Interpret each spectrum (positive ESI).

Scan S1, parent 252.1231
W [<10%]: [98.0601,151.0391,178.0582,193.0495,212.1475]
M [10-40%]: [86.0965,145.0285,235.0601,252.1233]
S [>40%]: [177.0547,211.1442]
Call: Likely formula C13H17NO4 ([M+H]+, ion C13H18NO4+). Likely class: Cinnamic acids and derivatives. Estimated probability 0.95. RT = 170 s.
Annotated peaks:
- m/z 252.1233 C13H18NO4+ precursor
- m/z 177.0547 C10H9O3+ loss of C3H9NO
- m/z 151.0391 C8H7O3+ loss of C5H11NO
- m/z 86.0965 C5H12N+ loss of C8H6O4
Ranked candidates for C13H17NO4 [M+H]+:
- COc1cc(C=CC(=O)NCCCO)ccc1O (in silico), p=19%
- not listed, p=81%

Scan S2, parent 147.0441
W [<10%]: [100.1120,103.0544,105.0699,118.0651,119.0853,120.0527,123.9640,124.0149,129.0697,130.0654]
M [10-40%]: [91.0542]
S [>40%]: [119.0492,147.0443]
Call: Composition C9H7O2+; not identified further. Estimated probability 1.00. RT = 161 s.
Annotated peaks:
- m/z 147.0443 C9H7O2+ precursor
- m/z 119.0492 C8H7O+ loss of CO
- m/z 91.0542 C7H7+ loss of C2O2

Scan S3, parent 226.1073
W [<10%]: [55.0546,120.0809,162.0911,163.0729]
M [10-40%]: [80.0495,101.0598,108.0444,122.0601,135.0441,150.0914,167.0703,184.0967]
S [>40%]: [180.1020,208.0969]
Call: Likely formula C11H15NO4 ([M+H]+, ion C11H16NO4+). Estimated probability 0.97. RT = 165 s.
Annotated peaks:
- m/z 208.0969 C11H14NO3+ loss of H2O
- m/z 184.0967 C9H14NO3+ loss of C2H2O
- m/z 180.1020 C10H14NO2+ loss of CH2O2
- m/z 167.0703 C9H11O3+ loss of C2H5NO
- m/z 162.0911 C10H12NO+ loss of CH2O2 + H2O
- m/z 150.0914 C9H12NO+ loss of C2H4O3
- m/z 135.0441 C8H7O2+ loss of C3H9NO2
- m/z 122.0601 C7H8NO+ loss of C4H8O3
- m/z 120.0809 C8H10N+ loss of C3H6O4
- m/z 108.0444 C6H6NO+ loss of C5H10O3
- m/z 101.0598 C5H9O2+ loss of C6H7NO2
- m/z 80.0495 C5H6N+ loss of C6H10O4
- m/z 55.0546 C4H7+ loss of C7H9NO4
Ranked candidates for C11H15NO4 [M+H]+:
- 5-[2-formyl-5-(hydroxymethyl)pyrrol-1-yl]pentanoic acid, O=Cc1ccc(CO)n1CCCCC(=O)O (in silico), p=11%
- not listed, p=89%

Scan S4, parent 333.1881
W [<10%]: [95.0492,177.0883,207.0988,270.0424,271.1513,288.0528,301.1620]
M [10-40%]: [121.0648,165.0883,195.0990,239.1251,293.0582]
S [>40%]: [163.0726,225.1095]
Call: Likely formula C12H24N6O5 ([M+H]+, ion C12H25N6O5+). Estimated probability 0.96. RT = 199 s.
Annotated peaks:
- m/z 239.1251 C9H15N6O2+ loss of C3H10O3
- m/z 177.0883 C7H9N6+ loss of C5H16O5
- m/z 165.0883 C6H9N6+ loss of C6H16O5
- m/z 163.0726 C6H7N6+ loss of C6H18O5
- m/z 121.0648 C8H9O+
- m/z 95.0492 C6H7O+
Ranked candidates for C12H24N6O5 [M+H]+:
- COCN(COC)c1nc(NCO)nc(N(COC)COC)n1, p=47%
- COCNc1nc(N(CO)COC)nc(N(COC)COC)n1, p=30%
- not listed, p=23%

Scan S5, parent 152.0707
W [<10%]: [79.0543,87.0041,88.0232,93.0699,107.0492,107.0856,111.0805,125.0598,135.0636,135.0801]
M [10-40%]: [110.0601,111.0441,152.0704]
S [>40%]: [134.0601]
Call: Likely formula C8H9NO2 ([M+H]+, ion C8H10NO2+). Estimated probability 0.89. RT = 194 s.
Annotated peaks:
- m/z 152.0704 C8H10NO2+ precursor
- m/z 134.0601 C8H8NO+ loss of H2O
- m/z 125.0598 C7H9O2+ loss of HCN
- m/z 111.0441 C6H7O2+ loss of C2H3N
- m/z 110.0601 C6H8NO+ loss of C2H2O
- m/z 107.0492 C7H7O+ loss of CH3NO
- m/z 79.0543 C6H7+ loss of C2H3NO2
Ranked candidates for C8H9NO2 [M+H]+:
- Acetaminophen, CC(=O)Nc1ccc(O)cc1, p=27%
- 2-Acetamidophenol, CC(=O)Nc1ccccc1O, p=6%
- not listed, p=67%

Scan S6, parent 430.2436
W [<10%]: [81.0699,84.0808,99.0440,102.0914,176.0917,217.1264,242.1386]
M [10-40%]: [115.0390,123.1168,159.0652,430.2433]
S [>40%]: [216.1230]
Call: Composition C21H36NO8+; not identified further. Likely class: Carboxylic acids and derivatives. Estimated probability 0.99. RT = 198 s.
Annotated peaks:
- m/z 430.2433 C21H36NO8+ precursor
- m/z 242.1386 C12H20NO4+ loss of C9H16O4
- m/z 216.1230 C10H18NO4+
- m/z 176.0917 C7H14NO4+
- m/z 159.0652 C7H11O4+
- m/z 123.1168 C9H15+
- m/z 115.0390 C5H7O3+
- m/z 102.0914 C5H12NO+
- m/z 84.0808 C5H10N+
- m/z 81.0699 C6H9+

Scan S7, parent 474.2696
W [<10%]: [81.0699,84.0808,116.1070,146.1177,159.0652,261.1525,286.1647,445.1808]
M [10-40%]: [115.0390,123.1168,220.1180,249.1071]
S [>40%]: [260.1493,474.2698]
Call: Likely formula C23H39NO9 ([M+H]+, ion C23H40NO9+). Likely class: Carboxylic acids and derivatives. Estimated probability 0.92. RT = 220 s.
Annotated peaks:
- m/z 474.2698 C23H40NO9+ precursor
- m/z 286.1647 C14H24NO5+ loss of C9H16O4
- m/z 260.1493 C12H22NO5+
- m/z 220.1180 C9H18NO5+
- m/z 159.0652 C7H11O4+
- m/z 146.1177 C7H16NO2+
- m/z 123.1168 C9H15+
- m/z 116.1070 C6H14NO+
- m/z 115.0390 C5H7O3+
- m/z 84.0808 C5H10N+
- m/z 81.0699 C6H9+
Ranked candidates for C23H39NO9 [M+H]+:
- COC(=O)CCC(=O)OCCOCCN1C(C)(C)CC(OC(=O)CCC(=O)OC)CC1(C)C (in silico), p=22%
- not listed, p=78%

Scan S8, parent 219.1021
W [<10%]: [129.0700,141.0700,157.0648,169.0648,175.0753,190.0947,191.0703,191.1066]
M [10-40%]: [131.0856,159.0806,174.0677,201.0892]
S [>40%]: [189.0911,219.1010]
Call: Composition C13H15O3+; not identified further. Estimated probability 1.00. RT = 224 s.
Annotated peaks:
- m/z 219.1010 C13H15O3+ precursor
- m/z 191.1066 C12H15O2+ loss of CO
- m/z 191.0703 C11H11O3+ loss of C2H4
- m/z 189.0911 C12H13O2+ loss of CH2O
- m/z 175.0753 C11H11O2+ loss of C2H4O
- m/z 174.0677 C11H10O2+•
- m/z 169.0648 C12H9O+ loss of CH6O2
- m/z 159.0806 C11H11O+ loss of C2H4O2
- m/z 157.0648 C11H9O+ loss of C2H6O2
- m/z 141.0700 C11H9+ loss of C2H6O3
- m/z 131.0856 C10H11+ loss of C3H4O3
- m/z 129.0700 C10H9+ loss of C3H6O3

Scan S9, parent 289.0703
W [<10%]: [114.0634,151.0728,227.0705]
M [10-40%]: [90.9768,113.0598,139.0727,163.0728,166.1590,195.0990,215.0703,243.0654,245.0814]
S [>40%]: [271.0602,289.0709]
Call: Likely formula C15H12O6 ([M+H]+, ion C15H13O6+). Estimated probability 0.94. RT = 130 s.
Annotated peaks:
- m/z 289.0709 C15H13O6+ precursor
- m/z 271.0602 C15H11O5+ loss of H2O
- m/z 245.0814 C14H13O4+ loss of CO2
- m/z 243.0654 C14H11O4+ loss of CH2O2
- m/z 227.0705 C14H11O3+ loss of CH2O3
- m/z 215.0703 C13H11O3+ loss of C2H2O3
Ranked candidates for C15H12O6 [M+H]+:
- Dehydroaltenusin, COc1cc(O)c2c(c1)C1=CC(=O)C(O)=CC1(C)OC2=O, p=30%
- COc1cc(O)c2c(c1)C1(C=C(O)C(=O)C=C1C)OC2=O, p=12%
- Alterlactone, COc1cc(O)c2c(c1)-c1cc(O)c(O)cc1COC2=O, p=7%
- COc1cc(O)c2c(c1)C(=O)C1=C(C(=O)OC(C)C1)C2=O, p=3%
- not listed, p=48%

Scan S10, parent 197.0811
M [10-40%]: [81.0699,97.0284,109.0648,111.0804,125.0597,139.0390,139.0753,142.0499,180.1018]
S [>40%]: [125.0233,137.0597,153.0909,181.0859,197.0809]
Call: Composition C10H13O4+; not identified further. Estimated probability 0.99. RT = 163 s.
Annotated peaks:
- m/z 197.0809 C10H13O4+ precursor
- m/z 153.0909 C9H13O2+ loss of CO2
- m/z 139.0753 C8H11O2+ loss of C2H2O2
- m/z 139.0390 C7H7O3+ loss of C3H6O
- m/z 137.0597 C8H9O2+ loss of C2H4O2
- m/z 125.0597 C7H9O2+ loss of C3H4O2
- m/z 125.0233 C6H5O3+ loss of C4H8O
- m/z 111.0804 C7H11O+ loss of C3H2O3
- m/z 109.0648 C7H9O+ loss of C3H4O3
- m/z 97.0284 C5H5O2+ loss of C5H8O2
- m/z 81.0699 C6H9+ loss of C4H4O4

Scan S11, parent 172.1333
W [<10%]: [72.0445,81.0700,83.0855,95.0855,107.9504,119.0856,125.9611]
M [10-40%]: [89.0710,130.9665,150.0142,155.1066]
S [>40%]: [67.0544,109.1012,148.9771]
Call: Likely formula C9H14O2 ([M+NH4]+, ion C9H18NO2+). Estimated probability 0.92. RT = 164 s.
Annotated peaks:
- m/z 155.1066 C9H15O2+ loss of NH3
- m/z 119.0856 C9H11+ loss of 2 H2O + NH3
- m/z 109.1012 C8H13+ loss of CH5NO2
- m/z 95.0855 C7H11+ loss of C2H7NO2
- m/z 83.0855 C6H11+ loss of C3H7NO2
- m/z 81.0700 C6H9+ loss of C3H9NO2
- m/z 67.0544 C5H7+ loss of C4H11NO2

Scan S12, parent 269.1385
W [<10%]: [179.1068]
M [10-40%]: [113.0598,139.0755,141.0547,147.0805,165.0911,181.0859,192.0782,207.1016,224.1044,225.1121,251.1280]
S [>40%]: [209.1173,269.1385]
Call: Composition C14H21O5+; not identified further. Estimated probability 1.00. RT = 215 s.
Annotated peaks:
- m/z 269.1385 C14H21O5+ precursor
- m/z 251.1280 C14H19O4+ loss of H2O
- m/z 225.1121 C12H17O4+ loss of C2H4O
- m/z 224.1044 C12H16O4+•
- m/z 209.1173 C12H17O3+ loss of C2H4O2
- m/z 207.1016 C12H15O3+ loss of C2H6O2
- m/z 192.0782 C11H12O3+•
- m/z 181.0859 C10H13O3+ loss of C4H8O2
- m/z 179.1068 C11H15O2+ loss of C3H6O3
- m/z 165.0911 C10H13O2+ loss of C4H8O3
- m/z 147.0805 C10H11O+ loss of C4H10O4
- m/z 141.0547 C7H9O3+ loss of C7H12O2
- m/z 139.0755 C8H11O2+ loss of C6H10O3
- m/z 113.0598 C6H9O2+ loss of C8H12O3

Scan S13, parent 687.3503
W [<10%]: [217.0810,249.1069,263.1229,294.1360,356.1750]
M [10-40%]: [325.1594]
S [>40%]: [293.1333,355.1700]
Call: Likely formula C12H24N6O5 ([2M+Na]+, ion C24H48N12NaO10+). This ion alone may not settle the call. Estimated probability 0.91. RT = 200 s

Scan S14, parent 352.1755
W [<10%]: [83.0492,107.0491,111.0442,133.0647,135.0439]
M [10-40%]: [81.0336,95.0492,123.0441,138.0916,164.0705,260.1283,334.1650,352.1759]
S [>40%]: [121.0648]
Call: Likely formula C18H25NO6 ([M+H]+, ion C18H26NO6+). Likely class: Phenols. Estimated probability 0.92. RT = 146 s.
Annotated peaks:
- m/z 352.1759 C18H26NO6+ precursor
- m/z 334.1650 C18H24NO5+ loss of H2O
- m/z 260.1283 C15H18NO3+ loss of C3H8O3
- m/z 164.0705 C9H10NO2+ loss of C9H16O4
- m/z 138.0916 C8H12NO+
- m/z 135.0439 C8H7O2+
- m/z 133.0647 C9H9O+
- m/z 123.0441 C7H7O2+
- m/z 121.0648 C8H9O+
- m/z 111.0442 C6H7O2+
- m/z 107.0491 C7H7O+
- m/z 95.0492 C6H7O+
- m/z 83.0492 C5H7O+
- m/z 81.0336 C5H5O+
Ranked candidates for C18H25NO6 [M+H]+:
- CC(O)C(O)C(O)C(O)C=CC=CC(=O)NCCc1ccc(O)cc1 (in silico), p=21%
- not listed, p=79%

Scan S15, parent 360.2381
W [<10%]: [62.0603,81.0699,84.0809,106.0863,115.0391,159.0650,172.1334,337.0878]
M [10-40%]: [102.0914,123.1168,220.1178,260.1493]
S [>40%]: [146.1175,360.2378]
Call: Likely formula C18H33NO6 ([M+H]+, ion C18H34NO6+). Likely class: Fatty Acyls. Estimated probability 0.98. RT = 154 s.
Annotated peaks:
- m/z 360.2378 C18H34NO6+ precursor
- m/z 260.1493 C12H22NO5+ loss of C6H12O
- m/z 220.1178 C9H18NO5+ loss of C9H16O
- m/z 172.1334 C9H18NO2+ loss of C9H16O4
- m/z 159.0650 C7H11O4+
- m/z 146.1175 C7H16NO2+
- m/z 123.1168 C9H15+
- m/z 115.0391 C5H7O3+
- m/z 106.0863 C4H12NO2+
- m/z 102.0914 C5H12NO+
- m/z 84.0809 C5H10N+
- m/z 81.0699 C6H9+
Ranked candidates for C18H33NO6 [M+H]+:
- COC(=O)CCC(=O)OCCOCCN1C(C)(C)CC(O)CC1(C)C (in silico), p=13%
- COC(=O)CCC(=O)OC1CC(C)(C)N(OCC(C)(C)O)C(C)(C)C1, p=7%
- not listed, p=80%

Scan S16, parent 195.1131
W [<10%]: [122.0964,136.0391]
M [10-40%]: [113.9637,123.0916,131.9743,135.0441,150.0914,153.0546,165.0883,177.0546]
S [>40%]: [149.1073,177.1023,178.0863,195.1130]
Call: Ion formula probably C10H15N2O2+. Estimated probability 0.78. RT = 153 s.
Annotated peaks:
- m/z 195.1130 C10H15N2O2+ precursor
- m/z 178.0863 C10H12NO2+ loss of NH3
- m/z 177.1023 C10H13N2O+ loss of H2O
- m/z 150.0914 C9H12NO+ loss of CH3NO
- m/z 149.1073 C9H13N2+ loss of CH2O2
- m/z 136.0391 C7H6NO2+ loss of C3H9N
- m/z 135.0441 C8H7O2+ loss of C2H8N2
- m/z 123.0916 C7H11N2+ loss of C3H4O2
- m/z 122.0964 C8H12N+ loss of C2H3NO2
Ranked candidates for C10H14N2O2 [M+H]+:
- O=C1C2CCCN2C(=O)C2CCCN12, p=21%
- C=CCC1NC(=O)C2CCCN2C1=O, p=5%
- not listed, p=74%

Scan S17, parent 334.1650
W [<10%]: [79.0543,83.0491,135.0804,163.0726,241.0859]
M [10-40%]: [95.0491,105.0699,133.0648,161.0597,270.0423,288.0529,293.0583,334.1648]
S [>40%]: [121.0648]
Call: Composition C18H24NO5+; not identified further. Estimated probability 1.00. RT = 195 s.
Annotated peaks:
- m/z 334.1648 C18H24NO5+ precursor
- m/z 241.0859 C15H13O3+ loss of C3H11NO2
- m/z 161.0597 C10H9O2+ loss of C8H15NO3
- m/z 135.0804 C9H11O+ loss of C9H13NO4
- m/z 133.0648 C9H9O+
- m/z 121.0648 C8H9O+
- m/z 105.0699 C8H9+
- m/z 95.0491 C6H7O+
- m/z 83.0491 C5H7O+
- m/z 79.0543 C6H7+

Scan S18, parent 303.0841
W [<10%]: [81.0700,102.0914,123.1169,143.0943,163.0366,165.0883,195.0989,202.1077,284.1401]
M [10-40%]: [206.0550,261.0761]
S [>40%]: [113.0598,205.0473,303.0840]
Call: Likely formula C14H16O6 ([M+Na]+, ion C14H16NaO6+). Estimated probability 0.95. RT = 192 s.
Annotated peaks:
- m/z 303.0840 C14H16NaO6+ precursor
- m/z 261.0761 C14H13O5+ loss of H3NaO
- m/z 206.0550 C9H11NaO4+•
- m/z 205.0473 C9H10NaO4+ loss of C5H6O2
- m/z 163.0366 C7H8NaO3+ loss of C7H8O3
- m/z 113.0598 C6H9O2+ loss of C8H7NaO4
- m/z 81.0700 C6H9+

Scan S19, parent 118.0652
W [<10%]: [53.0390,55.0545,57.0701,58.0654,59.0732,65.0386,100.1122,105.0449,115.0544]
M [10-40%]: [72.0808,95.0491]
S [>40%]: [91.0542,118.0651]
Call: Composition C8H8N+; not identified further. Estimated probability 1.00. RT = 160 s.
Annotated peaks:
- m/z 118.0651 C8H8N+ precursor
- m/z 91.0542 C7H7+ loss of HCN
- m/z 65.0386 C5H5+ loss of C3H3N
- m/z 53.0390 C4H5+ loss of C4H3N

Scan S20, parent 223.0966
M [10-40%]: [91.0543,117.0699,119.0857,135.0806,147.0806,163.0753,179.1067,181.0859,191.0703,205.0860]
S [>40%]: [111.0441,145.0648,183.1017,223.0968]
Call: Composition C12H15O4+; not identified further. Estimated probability 0.99. RT = 215 s.
Annotated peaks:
- m/z 223.0968 C12H15O4+ precursor
- m/z 205.0860 C12H13O3+ loss of H2O
- m/z 191.0703 C11H11O3+ loss of CH4O
- m/z 181.0859 C10H13O3+ loss of C2H2O
- m/z 179.1067 C11H15O2+ loss of CO2
- m/z 163.0753 C10H11O2+ loss of C2H4O2
- m/z 147.0806 C10H11O+ loss of C2H4O3
- m/z 145.0648 C10H9O+ loss of C2H6O3
- m/z 135.0806 C9H11O+ loss of C3H4O3
- m/z 119.0857 C9H11+ loss of C3H4O4
- m/z 117.0699 C9H9+ loss of C3H6O4
- m/z 111.0441 C6H7O2+ loss of C6H8O2
- m/z 91.0543 C7H7+ loss of C5H8O4

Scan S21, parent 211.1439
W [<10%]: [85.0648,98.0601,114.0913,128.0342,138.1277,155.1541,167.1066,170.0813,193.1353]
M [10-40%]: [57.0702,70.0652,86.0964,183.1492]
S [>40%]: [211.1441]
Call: Likely formula C11H18N2O2 ([M+H]+, ion C11H19N2O2+). Estimated probability 0.92. RT = 152 s.
Annotated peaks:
- m/z 211.1441 C11H19N2O2+ precursor
- m/z 183.1492 C10H19N2O+ loss of CO
- m/z 167.1066 C10H15O2+ loss of CH4N2
- m/z 155.1541 C9H19N2+ loss of C2O2
- m/z 138.1277 C9H16N+ loss of C2H3NO2
- m/z 114.0913 C6H12NO+ loss of C5H7NO
- m/z 98.0601 C5H8NO+ loss of C6H11NO
- m/z 86.0964 C5H12N+ loss of C6H7NO2
- m/z 85.0648 C5H9O+ loss of C6H10N2O
- m/z 70.0652 C4H8N+ loss of C7H11NO2
- m/z 57.0702 C4H9+ loss of C7H10N2O2
Ranked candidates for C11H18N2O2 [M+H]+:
- Cyclo(proline-leucine), CC(C)CC1NC(=O)C2CCCN2C1=O, p=28%
- CC(C)CC1C(=O)NC2CCCN2C1=O, p=4%
- not listed, p=68%

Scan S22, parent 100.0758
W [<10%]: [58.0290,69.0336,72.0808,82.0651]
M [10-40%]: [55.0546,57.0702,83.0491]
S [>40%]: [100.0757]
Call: Composition C5H10NO+; not identified further. Estimated probability 1.00. RT = 219 s.
Annotated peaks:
- m/z 100.0757 C5H10NO+ precursor
- m/z 83.0491 C5H7O+ loss of NH3
- m/z 82.0651 C5H8N+ loss of H2O
- m/z 72.0808 C4H10N+ loss of CO
- m/z 69.0336 C4H5O+ loss of CH5N
- m/z 58.0290 C2H4NO+ loss of C3H6
- m/z 57.0702 C4H9+ loss of HNCO
- m/z 55.0546 C4H7+ loss of CH3NO

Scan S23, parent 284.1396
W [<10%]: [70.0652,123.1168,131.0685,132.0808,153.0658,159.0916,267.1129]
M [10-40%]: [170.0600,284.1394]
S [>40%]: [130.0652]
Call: Level 2: cyclo(L-Trp-L-Pro) | C16H17N3O2 | [M+H]+ | O=C1NC(Cc2c[nH]c3ccccc23)C(=O)N2CCCC12. (Organic acids and derivatives > Carboxylic acids and derivatives). RT = 195 s.
Annotated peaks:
- m/z 284.1394 C16H18N3O2+ precursor
- m/z 170.0600 C11H8NO+ loss of C5H10N2O
- m/z 159.0916 C10H11N2+ tryptophan immonium
- m/z 153.0658 C7H9N2O2+ (piece *C1NC(=O)C2CCCN2C1=O)
- m/z 132.0808 C9H10N+ (piece *Cc1c[nH]c2ccccc12)
- m/z 130.0652 C9H8N+ indolylmethyl (quinolinium)

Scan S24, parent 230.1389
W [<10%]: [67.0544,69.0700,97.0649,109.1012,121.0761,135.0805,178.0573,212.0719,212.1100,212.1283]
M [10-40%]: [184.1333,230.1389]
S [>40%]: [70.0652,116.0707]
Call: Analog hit: 3-hydroxydecanoyl proline | CCCCCCCC(O)CC(=O)N1CCCC1C(=O)O | [M+H]+ | delta -56.0626 | -C4H8. Ion C11H20NO4+, neutral C11H19NO4. Reads as C4H8 fewer (shorter chain). The link is tentative. RT = 196 s.
Annotated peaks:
- m/z 230.1389 C11H20NO4+ precursor
- m/z 212.1283 C11H18NO3+ loss of H2O
- m/z 184.1333 C10H18NO2+ loss of CH2O2
- m/z 116.0707 C5H10NO2+ loss of C6H10O2
- m/z 97.0649 C6H9O+ loss of C5H11NO3
- m/z 70.0652 C4H8N+ loss of C7H12O4
- m/z 69.0700 C5H9+ loss of C6H11NO4
- m/z 67.0544 C5H7+ loss of C6H13NO4

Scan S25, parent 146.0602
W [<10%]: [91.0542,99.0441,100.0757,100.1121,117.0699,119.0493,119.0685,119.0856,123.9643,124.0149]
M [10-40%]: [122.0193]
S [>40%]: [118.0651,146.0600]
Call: Composition C9H8NO+; not identified further. Likely class: Indoles and derivatives. Estimated probability 1.00. RT = 205 s.
Annotated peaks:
- m/z 146.0600 C9H8NO+ precursor
- m/z 118.0651 C8H8N+ loss of CO
- m/z 91.0542 C7H7+ loss of C2HNO

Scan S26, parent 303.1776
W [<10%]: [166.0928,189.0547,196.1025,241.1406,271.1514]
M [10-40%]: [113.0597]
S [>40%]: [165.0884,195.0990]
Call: Composition C11H23N6O4+; not identified further. Estimated probability 0.90. RT = 183 s.
Annotated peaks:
- m/z 165.0884 C6H9N6+ loss of C5H14O4
- m/z 113.0597 C6H9O2+ loss of C5H14N6O2

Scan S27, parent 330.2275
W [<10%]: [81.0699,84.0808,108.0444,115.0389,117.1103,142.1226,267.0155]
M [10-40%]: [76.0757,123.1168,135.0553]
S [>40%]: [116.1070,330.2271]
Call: Likely formula C17H31NO5 ([M+H]+, ion C17H32NO5+). Likely class: Fatty Acyls. Estimated probability 0.95. RT = 159 s.
Annotated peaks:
- m/z 330.2271 C17H32NO5+ precursor
- m/z 142.1226 C8H16NO+ loss of C9H16O4
- m/z 123.1168 C9H15+
- m/z 116.1070 C6H14NO+
- m/z 115.0389 C5H7O3+
- m/z 84.0808 C5H10N+
- m/z 81.0699 C6H9+
- m/z 76.0757 C3H10NO+
Ranked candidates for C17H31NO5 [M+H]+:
- COCCN1C(C)(C)CC(OC(=O)CCCC(=O)O)CC1(C)C (in silico), p=9%
- COCCN1C(C)(C)CC(OC(=O)CCC(=O)OC)CC1(C)C (in silico), p=6%
- not listed, p=85%

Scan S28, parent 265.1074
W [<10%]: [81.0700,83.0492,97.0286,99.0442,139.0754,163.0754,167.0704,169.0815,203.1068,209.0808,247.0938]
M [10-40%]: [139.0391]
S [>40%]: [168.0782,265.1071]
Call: Composition C14H17O5+; not identified further. Likely class: Pyrans. Estimated probability 0.99. RT = 223 s.
Annotated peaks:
- m/z 265.1071 C14H17O5+ precursor
- m/z 209.0808 C11H13O4+ loss of C3H4O
- m/z 203.1068 C13H15O2+ loss of CH2O3
- m/z 168.0782 C9H12O3+•
- m/z 167.0704 C9H11O3+ loss of C5H6O2
- m/z 163.0754 C10H11O2+ loss of C4H6O3
- m/z 139.0754 C8H11O2+ loss of C6H6O3
- m/z 139.0391 C7H7O3+ loss of C7H10O2
- m/z 99.0442 C5H7O2+ loss of C9H10O3
- m/z 97.0286 C5H5O2+ loss of C9H12O3
- m/z 83.0492 C5H7O+ loss of C9H10O4
- m/z 81.0700 C6H9+ loss of C8H8O5

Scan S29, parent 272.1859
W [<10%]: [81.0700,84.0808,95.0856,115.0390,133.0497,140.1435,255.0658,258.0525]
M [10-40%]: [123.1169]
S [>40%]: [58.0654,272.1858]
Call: Likely formula C14H25NO4 ([M+H]+, ion C14H26NO4+). Estimated probability 0.97. RT = 138 s.
Annotated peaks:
- m/z 272.1858 C14H26NO4+ precursor
- m/z 140.1435 C9H18N+ loss of C5H8O4
- m/z 123.1169 C9H15+ loss of C5H11NO4
- m/z 115.0390 C5H7O3+ loss of C9H19NO
- m/z 84.0808 C5H10N+ loss of C9H16O4
- m/z 81.0700 C6H9+ loss of C8H17NO4
- m/z 58.0654 C3H8N+
Ranked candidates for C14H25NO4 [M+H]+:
- COC(=O)CCC(=O)OC1CC(C)(C)NC(C)(C)C1, p=25%
- CC1(C)CC(OC(=O)CCCC(=O)O)CC(C)(C)N1, p=23%
- CC(CC(=O)OC1CC(C)(C)NC(C)(C)C1)C(=O)O, p=4%
- not listed, p=48%

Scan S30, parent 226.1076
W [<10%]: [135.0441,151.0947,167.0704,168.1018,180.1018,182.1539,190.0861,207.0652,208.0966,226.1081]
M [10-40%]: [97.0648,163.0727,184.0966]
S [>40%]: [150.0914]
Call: Likely formula C11H15NO4 ([M+H]+, ion C11H16NO4+). Estimated probability 0.90. RT = 187 s.
Annotated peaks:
- m/z 226.1081 C11H16NO4+ precursor
- m/z 208.0966 C11H14NO3+ loss of H2O
- m/z 190.0861 C11H12NO2+ loss of 2 H2O
- m/z 184.0966 C9H14NO3+ loss of C2H2O
- m/z 180.1018 C10H14NO2+ loss of CH2O2
- m/z 168.1018 C9H14NO2+ loss of C2H2O2
- m/z 167.0704 C9H11O3+ loss of C2H5NO
- m/z 150.0914 C9H12NO+ loss of C2H4O3
- m/z 135.0441 C8H7O2+ loss of C3H9NO2
- m/z 97.0648 C6H9O+ loss of C5H7NO3

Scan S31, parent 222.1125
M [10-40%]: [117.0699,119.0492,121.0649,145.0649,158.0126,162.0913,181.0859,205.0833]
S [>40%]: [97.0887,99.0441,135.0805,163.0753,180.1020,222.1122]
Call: Composition C12H16NO3+; not identified further. Estimated probability 0.98. RT = 199 s.
Annotated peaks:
- m/z 222.1122 C12H16NO3+ precursor
- m/z 181.0859 C10H13O3+ loss of C2H3N
- m/z 180.1020 C10H14NO2+ loss of C2H2O
- m/z 163.0753 C10H11O2+ loss of C2H5NO
- m/z 162.0913 C10H12NO+ loss of C2H4O2
- m/z 145.0649 C10H9O+ loss of C2H7NO2
- m/z 135.0805 C9H11O+ loss of C3H5NO2
- m/z 121.0649 C8H9O+ loss of C4H7NO2
- m/z 119.0492 C8H7O+ loss of C4H9NO2
- m/z 117.0699 C9H9+ loss of C3H7NO3
- m/z 99.0441 C5H7O2+ loss of C7H9NO

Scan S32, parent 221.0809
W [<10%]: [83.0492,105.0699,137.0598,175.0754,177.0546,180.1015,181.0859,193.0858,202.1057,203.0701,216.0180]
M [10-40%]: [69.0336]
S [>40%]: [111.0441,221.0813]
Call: Composition C12H13O4+; not identified further. Estimated probability 0.99. RT = 204 s.
Annotated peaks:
- m/z 221.0813 C12H13O4+ precursor
- m/z 203.0701 C12H11O3+ loss of H2O
- m/z 193.0858 C11H13O3+ loss of CO
- m/z 177.0546 C10H9O3+ loss of C2H4O
- m/z 175.0754 C11H11O2+ loss of CH2O2
- m/z 137.0598 C8H9O2+ loss of C4H4O2
- m/z 111.0441 C6H7O2+ loss of C6H6O2
- m/z 105.0699 C8H9+ loss of C4H4O4
- m/z 83.0492 C5H7O+ loss of C7H6O3
- m/z 69.0336 C4H5O+ loss of C8H8O3

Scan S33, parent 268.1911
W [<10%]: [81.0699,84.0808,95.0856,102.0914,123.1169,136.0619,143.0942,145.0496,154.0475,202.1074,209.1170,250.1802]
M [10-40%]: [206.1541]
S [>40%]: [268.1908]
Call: Composition C15H26NO3+; not identified further. Estimated probability 0.96. RT = 201 s.
Annotated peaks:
- m/z 268.1908 C15H26NO3+ precursor
- m/z 250.1802 C15H24NO2+ loss of H2O
- m/z 209.1170 C12H17O3+ loss of C3H9N
- m/z 206.1541 C13H20NO+ loss of C2H6O2
- m/z 123.1169 C9H15+ loss of C6H11NO3
- m/z 102.0914 C5H12NO+ loss of C10H14O2
- m/z 95.0856 C7H11+ loss of C8H15NO3
- m/z 84.0808 C5H10N+ loss of C10H16O3
- m/z 81.0699 C6H9+ loss of C9H17NO3

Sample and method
MS platform: Q Exactive
Run type: blank
Method: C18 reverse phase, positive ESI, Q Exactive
Data set: Chemical and Genetic Fungal Diversity
MassIVE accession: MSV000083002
